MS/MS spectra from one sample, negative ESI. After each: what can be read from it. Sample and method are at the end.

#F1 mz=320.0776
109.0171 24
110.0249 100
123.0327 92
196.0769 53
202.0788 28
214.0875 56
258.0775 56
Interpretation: Composition C15H14NO7-; not identified further.
Fragment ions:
- m/z 258.0775 C14H12NO4- (CH2O3 lost)
- m/z 214.0875 C13H12NO2-
- m/z 196.0769 C13H10NO-
- m/z 123.0327 C6H5NO2-•
- m/z 110.0249 C5H4NO2-
- m/z 109.0171 C5H3NO2-•

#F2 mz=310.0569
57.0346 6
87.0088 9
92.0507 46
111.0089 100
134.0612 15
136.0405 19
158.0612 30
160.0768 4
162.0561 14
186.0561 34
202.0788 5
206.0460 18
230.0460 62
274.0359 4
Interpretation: C13H12NO8-; most likely C13H13NO8 as [M-H]-. No structure assigned.
Possible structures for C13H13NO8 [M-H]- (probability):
- 0.20 O=C(O)CC(O)(CC(=O)Nc1ccccc1C(=O)O)C(=O)O (in silico)
- 0.80 other
Fragment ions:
- m/z 230.0460 C12H8NO4- (CH4O4 lost)
- m/z 206.0460 C10H8NO4-
- m/z 186.0561 C11H8NO2-
- m/z 162.0561 C9H8NO2-
- m/z 158.0612 C10H8NO-
- m/z 136.0405 C7H6NO2-
- m/z 134.0612 C8H8NO-
- m/z 111.0089 C5H3O3-
- m/z 92.0507 C6H6N-
- m/z 87.0088 C3H3O3-
- m/z 57.0346 C3H5O-

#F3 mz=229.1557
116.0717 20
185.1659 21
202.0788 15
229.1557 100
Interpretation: C11H21N2O3-; most likely C11H22N2O3 as [M-H]-. No structure assigned. Class: Carboxylic acids and derivatives.
Possible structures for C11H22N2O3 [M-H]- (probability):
- 0.23 Leucylvaline, CC(C)CC(N)C(=O)NC(C(=O)O)C(C)C
- 0.07 H-Ile-Val-OH, CCC(C)C(N)C(=O)NC(C(=O)O)C(C)C
- 0.04 Valylleucine, CC(C)CC(NC(=O)C(N)C(C)C)C(=O)O
- 0.66 other
Fragment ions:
- m/z 229.1557 C11H21N2O3- precursor
- m/z 185.1659 C10H21N2O- (CO2 lost)
- m/z 116.0717 C5H10NO2-

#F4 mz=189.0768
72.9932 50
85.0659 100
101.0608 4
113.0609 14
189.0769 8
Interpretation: C8H13O5-; most likely C8H14O5 as [M-H]-. No structure assigned. Class: Hydroxy acids and derivatives.
Fragment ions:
- m/z 189.0769 C8H13O5- precursor
- m/z 113.0609 C6H9O2- (C2H4O3 lost)
- m/z 101.0608 C5H9O2- (C3H4O3 lost)
- m/z 85.0659 C5H9O-
- m/z 72.9932 C2HO3-

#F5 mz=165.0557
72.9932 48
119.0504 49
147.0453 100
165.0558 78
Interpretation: Composition C9H9O3-; not identified further.
Fragment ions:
- m/z 165.0558 C9H9O3- precursor
- m/z 147.0453 C9H7O2- (H2O lost)
- m/z 119.0504 C8H7O- (CH2O2 lost)
- m/z 72.9932 C2HO3- (C7H8 lost)

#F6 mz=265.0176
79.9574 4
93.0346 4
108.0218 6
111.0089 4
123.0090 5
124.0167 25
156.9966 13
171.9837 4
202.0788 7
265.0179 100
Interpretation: C12H9O5S-; most likely C12H10O5S as [M-H]-. No structure assigned.
Possible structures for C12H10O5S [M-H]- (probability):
- 0.14 4-(4-hydroxyphenyl)sulfonylbenzene-1,2-diol, O=S(=O)(c1ccc(O)cc1)c1ccc(O)c(O)c1 (in silico)
- 0.05 O=S(=O)(c1cccc(O)c1)c1ccc(O)c(O)c1 (in silico)
- 0.81 other
Fragment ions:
- m/z 265.0179 C12H9O5S- precursor
- m/z 171.9837 C6H4O4S-•
- m/z 156.9966 C6H5O3S-
- m/z 124.0167 C6H4O3-•
- m/z 111.0089 C5H3O3-
- m/z 108.0218 C6H4O2-•
- m/z 93.0346 C6H5O-

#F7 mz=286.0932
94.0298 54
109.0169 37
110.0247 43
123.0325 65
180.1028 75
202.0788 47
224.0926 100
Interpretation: C12H16NO7-; most likely C12H17NO7 as [M-H]-. No structure assigned. Class: Carboxylic acids and derivatives.
Possible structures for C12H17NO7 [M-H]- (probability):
- 0.06 O=C(O)CCCCCN1C(=O)CC(O)(CC(=O)O)C1=O
- 0.04 CCC(C)C(NC(=O)C(=CC(=O)O)CC(=O)O)C(=O)O (in silico)
- 0.90 other
Fragment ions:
- m/z 224.0926 C11H14NO4- (CH2O3 lost)
- m/z 180.1028 C10H14NO2-
- m/z 123.0325 C6H5NO2-•
- m/z 110.0247 C5H4NO2-
- m/z 109.0169 C5H3NO2-•
- m/z 94.0298 C5H4NO-

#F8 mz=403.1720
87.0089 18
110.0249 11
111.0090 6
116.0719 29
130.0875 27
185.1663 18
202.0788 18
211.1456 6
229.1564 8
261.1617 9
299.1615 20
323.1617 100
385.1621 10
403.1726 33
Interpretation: C17H27N2O9-; most likely C17H28N2O9 as [M-H]-. No structure assigned. Class: Carboxylic acids and derivatives.
Fragment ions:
- m/z 403.1726 C17H27N2O9- precursor
- m/z 385.1621 C17H25N2O8- (H2O lost)
- m/z 323.1617 C16H23N2O5- (CH4O4 lost)
- m/z 299.1615 C14H23N2O5-
- m/z 261.1617 C15H21N2O2-
- m/z 229.1564 C11H21N2O3-
- m/z 211.1456 C11H19N2O2-
- m/z 185.1663 C10H21N2O-
- m/z 130.0875 C6H12NO2-
- m/z 116.0719 C5H10NO2-
- m/z 111.0090 C5H3O3-
- m/z 110.0249 C5H4NO2-
- m/z 87.0089 C3H3O3-

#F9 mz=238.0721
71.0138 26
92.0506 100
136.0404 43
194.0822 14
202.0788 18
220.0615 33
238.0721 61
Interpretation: C11H12NO5-; most likely C11H13NO5 as [M-H]-. No structure assigned.
Fragment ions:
- m/z 238.0721 C11H12NO5- precursor
- m/z 220.0615 C11H10NO4- (H2O lost)
- m/z 194.0822 C10H12NO3- (CO2 lost)
- m/z 136.0404 C7H6NO2-
- m/z 92.0506 C6H6N-
- m/z 71.0138 C3H3O2-

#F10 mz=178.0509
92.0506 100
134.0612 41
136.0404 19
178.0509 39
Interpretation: C9H8NO3-; most likely C9H9NO3 as [M-H]-. No structure assigned.
Possible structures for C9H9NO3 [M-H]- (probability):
- 0.46 N-Acetylanthranilic acid, CC(=O)Nc1ccccc1C(=O)O
- 0.19 4-Acetamidobenzoic acid, CC(=O)Nc1ccc(C(=O)O)cc1
- 0.35 other
Fragment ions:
- m/z 178.0509 C9H8NO3- precursor
- m/z 136.0404 C7H6NO2- (C2H2O lost)
- m/z 134.0612 C8H8NO- (CO2 lost)
- m/z 92.0506 C6H6N- (C3H2O3 lost)

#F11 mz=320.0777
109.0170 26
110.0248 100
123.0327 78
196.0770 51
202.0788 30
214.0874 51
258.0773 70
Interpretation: C15H14NO7-; most likely C15H15NO7 as [M-H]-. No structure assigned.
Possible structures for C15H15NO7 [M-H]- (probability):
- 0.18 O=C(O)CC1(O)CC(=O)N(C(Cc2ccccc2)C(=O)O)C1=O
- 0.82 other
Fragment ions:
- m/z 258.0773 C14H12NO4- (CH2O3 lost)
- m/z 214.0874 C13H12NO2-
- m/z 196.0770 C13H10NO-
- m/z 123.0327 C6H5NO2-•
- m/z 110.0248 C5H4NO2-
- m/z 109.0170 C5H3NO2-•

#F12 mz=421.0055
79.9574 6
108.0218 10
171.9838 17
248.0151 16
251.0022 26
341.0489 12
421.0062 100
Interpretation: Composition C18H13O8S2-; not identified further.
Fragment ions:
- m/z 421.0062 C18H13O8S2- precursor
- m/z 341.0489 C18H13O5S- (SO3 lost)
- m/z 251.0022 C11H7O5S-
- m/z 248.0151 C12H8O4S-•
- m/z 171.9838 C6H4O4S-•
- m/z 108.0218 C6H4O2-•

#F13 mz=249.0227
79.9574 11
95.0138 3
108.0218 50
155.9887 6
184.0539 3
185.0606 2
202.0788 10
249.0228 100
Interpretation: Level 2: Bisphenol S | C12H10O4S | [M-H]- | O=S(=O)(c1ccc(O)cc1)c1ccc(O)cc1.
Fragment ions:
- m/z 249.0228 C12H9O4S- precursor
- m/z 185.0606 C12H9O2- (O2S lost)
- m/z 155.9887 C6H4O3S-•
- m/z 108.0218 C6H4O2-•
- m/z 95.0138 C5H3O2-

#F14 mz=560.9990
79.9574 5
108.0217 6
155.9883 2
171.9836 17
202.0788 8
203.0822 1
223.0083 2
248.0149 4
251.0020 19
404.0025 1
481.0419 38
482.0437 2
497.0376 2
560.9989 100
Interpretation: C24H17O10S3-; most likely C24H18O10S3 as [M-H]-. No structure assigned.
Possible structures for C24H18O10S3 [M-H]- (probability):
- 0.17 O=S(=O)(O)c1ccc(Oc2ccc(S(=O)(=O)c3ccc(Oc4ccc(S(=O)(=O)O)cc4)cc3)cc2)cc1 (in silico)
- 0.83 other
Fragment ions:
- m/z 560.9989 C24H17O10S3- precursor
- m/z 497.0376 C24H17O8S2- (O2S lost)
- m/z 481.0419 C24H17O7S2- (SO3 lost)
- m/z 251.0020 C11H7O5S-
- m/z 248.0149 C12H8O4S-•
- m/z 171.9836 C6H4O4S-•
- m/z 108.0217 C6H4O2-•

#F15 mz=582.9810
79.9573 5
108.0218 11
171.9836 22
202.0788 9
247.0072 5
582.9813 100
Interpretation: C24H16NaO10S3-; most likely C24H18O10S3 as [M+Na-2H]-. No structure assigned. Another ion of the same compound would help confirm this.
Fragment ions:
- m/z 582.9813 C24H16NaO10S3- precursor
- m/z 171.9836 C6H4O4S-•
- m/z 108.0218 C6H4O2-•

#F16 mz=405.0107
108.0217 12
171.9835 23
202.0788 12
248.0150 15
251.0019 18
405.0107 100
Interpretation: C18H13O7S2-; most likely C18H14O7S2 as [M-H]-. No structure assigned.
Possible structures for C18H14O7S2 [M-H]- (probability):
- 0.18 2,4-bis[(4-hydroxyphenyl)sulfonyl]phenol, O=S(=O)(c1ccc(O)cc1)c1ccc(O)c(S(=O)(=O)c2ccc(O)cc2)c1
- 0.14 O=S(=O)(O)c1ccc(Oc2ccc(S(=O)(=O)c3ccc(O)cc3)cc2)cc1 (in silico)
- 0.07 O=S(=O)(Oc1ccc(S(=O)(=O)c2ccc(O)cc2)cc1)c1ccc(O)cc1
- 0.61 other
Fragment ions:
- m/z 405.0107 C18H13O7S2- precursor
- m/z 251.0019 C11H7O5S-
- m/z 248.0150 C12H8O4S-•
- m/z 171.9835 C6H4O4S-•
- m/z 108.0217 C6H4O2-•

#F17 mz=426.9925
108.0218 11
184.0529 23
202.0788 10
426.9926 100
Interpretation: C18H12NaO7S2-; most likely C18H14O7S2 as [M+Na-2H]-. No structure assigned. Another ion of the same compound would help confirm this.
Fragment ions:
- m/z 426.9926 C18H12NaO7S2- precursor
- m/z 184.0529 C12H8O2-•
- m/z 108.0218 C6H4O2-•

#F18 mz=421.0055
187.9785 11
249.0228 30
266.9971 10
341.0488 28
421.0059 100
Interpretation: C18H13O8S2-; most likely C18H14O8S2 as [M-H]-. No structure assigned.
Possible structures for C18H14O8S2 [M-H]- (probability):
- 0.11 4-[4-(4-sulfophenoxy)phenoxy]benzenesulfonic acid, O=S(=O)(O)c1ccc(Oc2ccc(Oc3ccc(S(=O)(=O)O)cc3)cc2)cc1
- 0.04 O=S(=O)(O)c1cc(Oc2ccc(S(=O)(=O)c3ccc(O)cc3)cc2)ccc1O (in silico)
- 0.85 other
Fragment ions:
- m/z 421.0059 C18H13O8S2- precursor
- m/z 341.0488 C18H13O5S- (SO3 lost)
- m/z 266.9971 C11H7O6S-
- m/z 249.0228 C12H9O4S-
- m/z 187.9785 C6H4O5S-•

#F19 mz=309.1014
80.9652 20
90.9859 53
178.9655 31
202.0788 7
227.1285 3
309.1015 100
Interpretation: C12H21O7S-; most likely C12H22O7S as [M-H]-. No structure assigned.
Possible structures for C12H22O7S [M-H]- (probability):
- 0.16 4-(2-ethylhexoxy)-4-oxo-2-sulfobutanoic acid, CCCCC(CC)COC(=O)CC(C(=O)O)S(=O)(=O)O
- 0.12 4-(2-ethylhexoxy)-4-oxo-3-sulfobutanoic acid, CCCCC(CC)COC(=O)C(CC(=O)O)S(=O)(=O)O
- 0.08 4-octoxy-4-oxo-3-sulfobutanoic acid, CCCCCCCCOC(=O)C(CC(=O)O)S(=O)(=O)O
- 0.05 4-octan-2-yloxy-4-oxo-3-sulfobutanoic acid, CCCCCCC(C)OC(=O)C(CC(=O)O)S(=O)(=O)O
- 0.59 other
Fragment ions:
- m/z 309.1015 C12H21O7S- precursor
- m/z 227.1285 C12H19O4- (H2O3S lost)
- m/z 178.9655 C4H3O6S-
- m/z 90.9859 C2H3O2S-
- m/z 80.9652 HO3S-

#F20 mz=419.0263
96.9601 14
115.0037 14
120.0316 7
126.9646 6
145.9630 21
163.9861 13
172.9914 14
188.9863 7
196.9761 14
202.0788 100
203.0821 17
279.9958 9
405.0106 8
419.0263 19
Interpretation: No annotation.

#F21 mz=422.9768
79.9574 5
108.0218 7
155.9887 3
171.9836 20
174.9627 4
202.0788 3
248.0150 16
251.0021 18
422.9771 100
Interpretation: C18H12ClO6S2-; most likely C18H13ClO6S2 as [M-H]-. No structure assigned. Class: Benzene and substituted derivatives.
Possible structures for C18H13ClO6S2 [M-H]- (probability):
- 0.21 O=S(=O)(O)c1ccc(Oc2ccc(S(=O)(=O)c3ccc(Cl)cc3)cc2)cc1 (in silico)
- 0.79 other
Fragment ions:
- m/z 422.9771 C18H12ClO6S2- precursor
- m/z 251.0021 C11H7O5S-
- m/z 248.0150 C12H8O4S-•
- m/z 174.9627 C6H4ClO2S-
- m/z 171.9836 C6H4O4S-•
- m/z 155.9887 C6H4O3S-•
- m/z 108.0218 C6H4O2-•

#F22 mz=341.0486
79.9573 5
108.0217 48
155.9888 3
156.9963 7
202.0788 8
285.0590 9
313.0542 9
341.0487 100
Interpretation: C18H13O5S-; most likely C18H14O5S as [M-H]-. No structure assigned.
Possible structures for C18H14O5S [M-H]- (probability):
- 0.36 4-[4-(4-hydroxyphenyl)sulfonylphenoxy]phenol, O=S(=O)(c1ccc(O)cc1)c1ccc(Oc2ccc(O)cc2)cc1
- 0.64 other
Fragment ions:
- m/z 341.0487 C18H13O5S- precursor
- m/z 313.0542 C17H13O4S- (CO lost)
- m/z 285.0590 C16H13O3S- (C2O2 lost)
- m/z 156.9963 C6H5O3S-
- m/z 108.0217 C6H4O2-•

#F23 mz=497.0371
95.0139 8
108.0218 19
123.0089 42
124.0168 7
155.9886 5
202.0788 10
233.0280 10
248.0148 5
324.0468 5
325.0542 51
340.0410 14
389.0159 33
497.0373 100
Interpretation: C24H17O8S2-; most likely C24H18O8S2 as [M-H]-. No structure assigned.
Possible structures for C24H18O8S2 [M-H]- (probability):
- 0.10 O=S(=O)(c1ccc(-c2ccc(S(=O)(=O)c3cc(O)ccc3O)cc2)cc1)c1cc(O)ccc1O
- 0.06 O=S(=O)(c1ccc(O)cc1)c1ccc(Oc2ccc(S(=O)(=O)c3ccc(O)c(O)c3)cc2)cc1 (in silico)
- 0.84 other
Fragment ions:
- m/z 497.0373 C24H17O8S2- precursor
- m/z 389.0159 C18H13O6S2-
- m/z 340.0410 C18H12O5S-•
- m/z 325.0542 C18H13O4S-
- m/z 233.0280 C12H9O3S-
- m/z 155.9886 C6H4O3S-•
- m/z 124.0168 C6H4O3-•
- m/z 108.0218 C6H4O2-•
- m/z 95.0139 C5H3O2-

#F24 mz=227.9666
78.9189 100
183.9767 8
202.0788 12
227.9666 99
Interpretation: C8H7BrNO2-; most likely C8H8BrNO2 as [M-H]-. No structure assigned.
Fragment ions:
- m/z 227.9666 C8H7BrNO2- precursor
- m/z 183.9767 C7H7BrN- (CO2 lost)
- m/z 78.9189 Br-

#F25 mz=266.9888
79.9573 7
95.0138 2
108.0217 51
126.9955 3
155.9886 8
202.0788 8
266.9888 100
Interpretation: C12H8ClO3S-; most likely C12H9ClO3S as [M-H]-. No structure assigned.
Possible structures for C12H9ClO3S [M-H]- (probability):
- 0.16 4-(4-chlorophenyl)sulfonylphenol, O=S(=O)(c1ccc(O)cc1)c1ccc(Cl)cc1
- 0.04 2-(4-chlorophenyl)sulfonylphenol, O=S(=O)(c1ccc(Cl)cc1)c1ccccc1O (in silico)
- 0.80 other
Fragment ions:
- m/z 266.9888 C12H8ClO3S- precursor
- m/z 155.9886 C6H4O3S-•
- m/z 126.9955 C6H4ClO-
- m/z 108.0217 C6H4O2-•
- m/z 95.0138 C5H3O2-

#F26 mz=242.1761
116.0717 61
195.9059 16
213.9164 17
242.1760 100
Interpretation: C13H24NO3-; most likely C13H25NO3 as [M-H]-. No structure assigned.
Fragment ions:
- m/z 242.1760 C13H24NO3- precursor
- m/z 116.0717 C5H10NO2-

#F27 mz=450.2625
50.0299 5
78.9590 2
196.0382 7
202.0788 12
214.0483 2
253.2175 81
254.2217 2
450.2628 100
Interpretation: Level 3: LPE 16:1 | C21H42NO7P | [M-H]-.
Fragment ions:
- m/z 450.2628 C21H41NO7P- precursor
- m/z 253.2175 C16H29O2-
- m/z 196.0382 C5H11NO5P-

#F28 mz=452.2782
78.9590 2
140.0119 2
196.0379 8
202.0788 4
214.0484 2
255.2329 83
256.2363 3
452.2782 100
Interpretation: Fragments are those of a lysophosphatidylethanolamine. Mass fits LPE 16:0, C21H44NO7P, as [M-H]-.
Fragment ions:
- m/z 452.2782 C21H43NO7P- precursor
- m/z 255.2329 C16H31O2-
- m/z 196.0379 C5H11NO5P-

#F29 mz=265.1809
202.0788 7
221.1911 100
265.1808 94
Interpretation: C16H25O3-; most likely C16H26O3 as [M-H]-. No structure assigned.
Fragment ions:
- m/z 265.1808 C16H25O3- precursor
- m/z 221.1911 C15H25O- (CO2 lost)

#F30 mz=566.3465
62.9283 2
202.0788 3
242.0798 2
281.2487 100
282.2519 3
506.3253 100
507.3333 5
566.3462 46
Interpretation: Level 3: LPC 18:1 | C26H52NO7P | [M+HCOO]-.
Fragment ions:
- m/z 566.3462 C27H53NO9P- precursor
- m/z 506.3253 C25H49NO7P- (C2H4O2 lost)
- m/z 281.2487 C18H33O2-
